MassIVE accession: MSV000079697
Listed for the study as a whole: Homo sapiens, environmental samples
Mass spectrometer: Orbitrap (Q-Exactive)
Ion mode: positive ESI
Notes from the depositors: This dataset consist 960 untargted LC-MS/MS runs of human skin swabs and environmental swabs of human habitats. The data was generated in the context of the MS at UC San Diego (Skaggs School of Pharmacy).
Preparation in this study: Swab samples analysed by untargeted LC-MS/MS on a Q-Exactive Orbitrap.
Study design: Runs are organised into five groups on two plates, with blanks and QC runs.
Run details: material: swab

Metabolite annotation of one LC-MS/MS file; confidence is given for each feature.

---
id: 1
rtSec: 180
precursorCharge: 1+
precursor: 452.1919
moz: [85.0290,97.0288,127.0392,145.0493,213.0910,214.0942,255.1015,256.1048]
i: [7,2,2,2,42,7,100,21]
ann: ["C4H5O2+","C5H5O2+",null,null,"C14H13O2+",null,"C16H15O3+ (loss of C6H15NO6)",null]
Call: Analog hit: 3-[4-methoxy-2-[(2S,3R,4S,5S,6R)-3,4,5-trihydroxy-6-(hydroxymethyl)oxan-2-yl]oxyphenyl]propanoic acid | COc1ccc(CCC(=O)O)c(OC2OC(CO)C(O)C(O)C2O)c1 | [M+NH4]+ | delta +76.0313 | +C6H4. That gives C22H26O9 ([M+NH4]+). The link is tentative.

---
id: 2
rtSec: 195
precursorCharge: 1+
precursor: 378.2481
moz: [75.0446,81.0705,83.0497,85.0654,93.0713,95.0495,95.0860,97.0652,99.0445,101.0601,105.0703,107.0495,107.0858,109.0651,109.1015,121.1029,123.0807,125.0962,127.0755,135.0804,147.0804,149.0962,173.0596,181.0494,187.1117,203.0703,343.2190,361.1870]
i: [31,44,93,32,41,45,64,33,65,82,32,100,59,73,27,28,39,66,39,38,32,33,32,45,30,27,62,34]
ann: ["C3H7O2+","C6H9+","C5H7O+","C5H9O+",null,"C6H7O+","C7H11+","C6H9O+","C5H7O2+","C5H9O2+","C8H9+","C7H7O+","C8H11+","C7H9O+","C8H13+",null,null,"C8H13O+","C7H11O2+","C9H11O+","C10H11O+","C10H13O+","C11H9O2+","C9H9O4+ (loss of C9H27NO3)","C13H15O+ (loss of C5H21NO6)","C12H11O3+ (loss of C6H25NO4)",null,null]
Call: Composition C18H36NO7+; not identified further. This ion alone may not settle the call. (p = 0.93)

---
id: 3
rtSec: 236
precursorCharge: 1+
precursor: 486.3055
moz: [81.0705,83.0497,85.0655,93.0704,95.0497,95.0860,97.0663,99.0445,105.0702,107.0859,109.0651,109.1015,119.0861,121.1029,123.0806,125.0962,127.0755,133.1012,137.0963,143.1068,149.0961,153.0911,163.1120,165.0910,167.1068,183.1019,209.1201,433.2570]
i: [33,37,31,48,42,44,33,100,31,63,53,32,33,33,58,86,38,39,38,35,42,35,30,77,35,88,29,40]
ann: ["C6H9+","C5H7O+","C5H9O+","C7H9+","C6H7O+","C7H11+",null,"C5H7O2+","C8H9+","C8H11+","C7H9O+","C8H13+","C9H11+",null,null,"C8H13O+","C7H11O2+","C10H13+","C9H13O+","C8H15O2+","C10H13O+","C9H13O2+","C11H15O+","C10H13O2+","C10H15O2+","C10H15O3+","C15H15N+•","C25H37O6+ (loss of 2 H2O + NH3)"]
Call: Composition C25H44NO8+; not identified further. (p = 0.96)

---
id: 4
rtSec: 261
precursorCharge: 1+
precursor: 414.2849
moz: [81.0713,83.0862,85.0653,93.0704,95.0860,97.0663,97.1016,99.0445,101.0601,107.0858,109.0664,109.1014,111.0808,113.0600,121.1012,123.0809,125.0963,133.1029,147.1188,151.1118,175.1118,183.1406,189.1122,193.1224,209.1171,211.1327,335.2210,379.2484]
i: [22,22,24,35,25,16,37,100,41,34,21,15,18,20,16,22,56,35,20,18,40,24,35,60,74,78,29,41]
ann: [null,"C6H11+","C5H9O+","C7H9+","C7H11+",null,"C7H13+","C5H7O2+","C5H9O2+","C8H11+",null,"C8H13+","C7H11O+","C6H9O2+","C9H13+",null,"C8H13O+",null,null,"C10H15O+","C12H15O+",null,"C9H17O4+","C12H17O2+","C12H17O3+","C12H19O3+","C20H31O4+ (loss of C2H9NO2)","C22H35O5+ (loss of H2O + NH3)"]
Call: Ion C22H40NO6+, likely [M+NH4]+ of C22H36O6; structure open. (p = 0.93)

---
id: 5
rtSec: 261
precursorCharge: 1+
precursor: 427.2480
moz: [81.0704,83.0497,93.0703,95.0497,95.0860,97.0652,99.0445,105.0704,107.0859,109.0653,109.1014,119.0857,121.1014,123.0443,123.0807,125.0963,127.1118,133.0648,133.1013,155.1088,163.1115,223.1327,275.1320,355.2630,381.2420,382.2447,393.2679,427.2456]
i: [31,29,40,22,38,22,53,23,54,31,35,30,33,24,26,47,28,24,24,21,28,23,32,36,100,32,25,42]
ann: ["C6H9+","C5H7O+","C7H9+","C6H7O+","C7H11+","C6H9O+","C5H7O2+","C8H9+","C8H11+","C7H9O+","C8H13+","C9H11+","C9H13+","C7H7O2+",null,"C8H13O+","C8H15O+","C9H9O+","C10H13+",null,"C11H15O+","C13H19O3+",null,"C24H35O2+ (loss of C2O3)","C25H33O3+ (loss of CH2O2)",null,null,"C26H35O5+ (precursor)"]
Call: Formula only (level 4): ion C26H35O5+; adduct uncertain.

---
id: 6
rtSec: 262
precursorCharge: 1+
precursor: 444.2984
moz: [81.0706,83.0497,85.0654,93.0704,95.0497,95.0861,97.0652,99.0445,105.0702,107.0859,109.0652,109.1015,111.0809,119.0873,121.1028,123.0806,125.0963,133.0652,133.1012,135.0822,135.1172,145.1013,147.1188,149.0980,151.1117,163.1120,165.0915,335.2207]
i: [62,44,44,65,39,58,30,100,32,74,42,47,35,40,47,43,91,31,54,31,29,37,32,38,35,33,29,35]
ann: ["C6H9+","C5H7O+","C5H9O+","C7H9+","C6H7O+","C7H11+","C6H9O+","C5H7O2+","C8H9+","C8H11+","C7H9O+","C8H13+","C7H11O+",null,null,null,"C8H13O+","C9H9O+","C10H13+",null,"C10H15+","C11H13+",null,null,"C10H15O+","C11H15O+","C10H13O2+","C20H31O4+ (loss of C3H11NO3)"]
Call: Ion C23H42NO7+, likely [M+NH4]+ of C23H38O7; structure open. (p = 0.91)

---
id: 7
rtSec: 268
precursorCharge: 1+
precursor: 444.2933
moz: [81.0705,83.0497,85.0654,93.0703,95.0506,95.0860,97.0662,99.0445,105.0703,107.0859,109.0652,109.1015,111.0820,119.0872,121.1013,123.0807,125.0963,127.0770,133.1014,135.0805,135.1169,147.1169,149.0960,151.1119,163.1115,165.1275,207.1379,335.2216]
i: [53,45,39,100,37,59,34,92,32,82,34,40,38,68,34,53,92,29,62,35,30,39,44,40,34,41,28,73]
ann: ["C6H9+","C5H7O+","C5H9O+","C7H9+",null,"C7H11+",null,"C5H7O2+","C8H9+","C8H11+","C7H9O+","C8H13+",null,null,"C9H13+",null,"C8H13O+",null,"C10H13+","C9H11O+","C10H15+","C11H15+","C10H13O+","C10H15O+","C11H15O+","C11H17O+","C13H19O2+","C20H31O4+ (loss of C3H11NO3)"]
Call: Composition C23H42NO7+; not identified further. (p = 1.00)

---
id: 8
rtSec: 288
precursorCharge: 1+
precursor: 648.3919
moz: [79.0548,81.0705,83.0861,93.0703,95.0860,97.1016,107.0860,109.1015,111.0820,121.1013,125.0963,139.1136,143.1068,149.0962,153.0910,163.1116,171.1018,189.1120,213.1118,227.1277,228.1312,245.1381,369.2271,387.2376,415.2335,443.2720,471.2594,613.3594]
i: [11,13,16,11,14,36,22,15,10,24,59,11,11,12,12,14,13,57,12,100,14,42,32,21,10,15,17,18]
ann: ["C6H7+","C6H9+","C6H11+","C7H9+","C7H11+","C7H13+","C8H11+","C8H13+",null,"C9H13+","C8H13O+",null,"C8H15O2+","C10H13O+","C9H13O2+","C11H15O+","C9H15O3+","C9H17O4+","C11H17O4+","C12H19O4+",null,"C12H21O5+","C20H33O6+","C20H35O7+","C21H35O8+",null,"C24H39O9+ (loss of C8H19NO3)","C32H53O11+ (loss of H2O + NH3)"]
Call: Ion C32H58NO12+, likely [M+NH4]+ of C32H54O12; structure open. (p = 0.95)
